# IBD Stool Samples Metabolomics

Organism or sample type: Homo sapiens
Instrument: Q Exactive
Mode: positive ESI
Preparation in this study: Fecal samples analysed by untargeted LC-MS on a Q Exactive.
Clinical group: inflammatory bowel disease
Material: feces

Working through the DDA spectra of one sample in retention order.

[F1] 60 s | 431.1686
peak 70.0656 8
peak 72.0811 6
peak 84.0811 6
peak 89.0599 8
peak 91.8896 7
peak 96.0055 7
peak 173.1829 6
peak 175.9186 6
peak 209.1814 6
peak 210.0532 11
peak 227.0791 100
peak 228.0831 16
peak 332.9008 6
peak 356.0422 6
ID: Ion formula C22H24N4NaO4+; adduct and structure open. Estimated probability 0.98.
Annotated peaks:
70.0656 C4H8N+
72.0811 C4H10N+
84.0811 C5H10N+
96.0055 C2H3NNaO2+
210.0532 C11H9NNaO2+
227.0791 C11H12N2NaO2+

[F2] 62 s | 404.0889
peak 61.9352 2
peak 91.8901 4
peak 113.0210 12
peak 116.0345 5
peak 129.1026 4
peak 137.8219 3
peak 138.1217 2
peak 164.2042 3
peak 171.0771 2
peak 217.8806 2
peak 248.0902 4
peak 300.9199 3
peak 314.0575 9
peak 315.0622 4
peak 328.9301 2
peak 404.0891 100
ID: Likely formula C16H19N3O6S ([M+Na]+, ion C16H19N3NaO6S+). Class: Benzene and substituted derivatives. Another ion of the same compound would help confirm this. Estimated probability 0.92.
Annotated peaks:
113.0210 C3H6NaO3+
116.0345 C4H6NO3+
129.1026 C6H13N2O+
171.0771 C7H11N2O3+
248.0902 C11H15NNaO4+ loss of C5H4N2O2S
314.0575 C13H13N3NaO3S+ loss of C3H6O3
404.0891 precursor

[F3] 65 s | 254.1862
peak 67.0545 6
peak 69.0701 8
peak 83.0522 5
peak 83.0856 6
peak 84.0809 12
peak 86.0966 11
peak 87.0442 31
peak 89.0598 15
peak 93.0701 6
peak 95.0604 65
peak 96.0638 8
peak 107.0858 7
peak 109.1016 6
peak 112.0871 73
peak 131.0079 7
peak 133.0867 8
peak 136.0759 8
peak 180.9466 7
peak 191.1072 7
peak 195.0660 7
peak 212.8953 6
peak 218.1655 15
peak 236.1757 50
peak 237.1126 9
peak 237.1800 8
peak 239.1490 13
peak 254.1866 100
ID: Likely formula C13H23N3O2 ([M+H]+, ion C13H24N3O2+). Class: Fatty Acyls. Estimated probability 0.94.
Annotated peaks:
67.0545 C5H7+ loss of C8H17N3O2
69.0701 C5H9+ loss of C8H15N3O2
83.0856 C6H11+ loss of C7H13N3O2
84.0809 C5H10N+ loss of C8H14N2O2
86.0966 C5H12N+ loss of C8H12N2O2
87.0442 C4H7O2+ loss of C9H17N3
93.0701 C7H9+ loss of C6H15N3O2
95.0604 C5H7N2+ loss of C8H17NO2
107.0858 C8H11+ loss of C5H13N3O2
109.1016 C8H13+ loss of C5H11N3O2
112.0871 C5H10N3+ loss of C8H14O2
136.0759 C8H10NO+ loss of C5H14N2O
218.1655 C13H20N3+ loss of 2 H2O
236.1757 C13H22N3O+ loss of H2O
254.1866 precursor
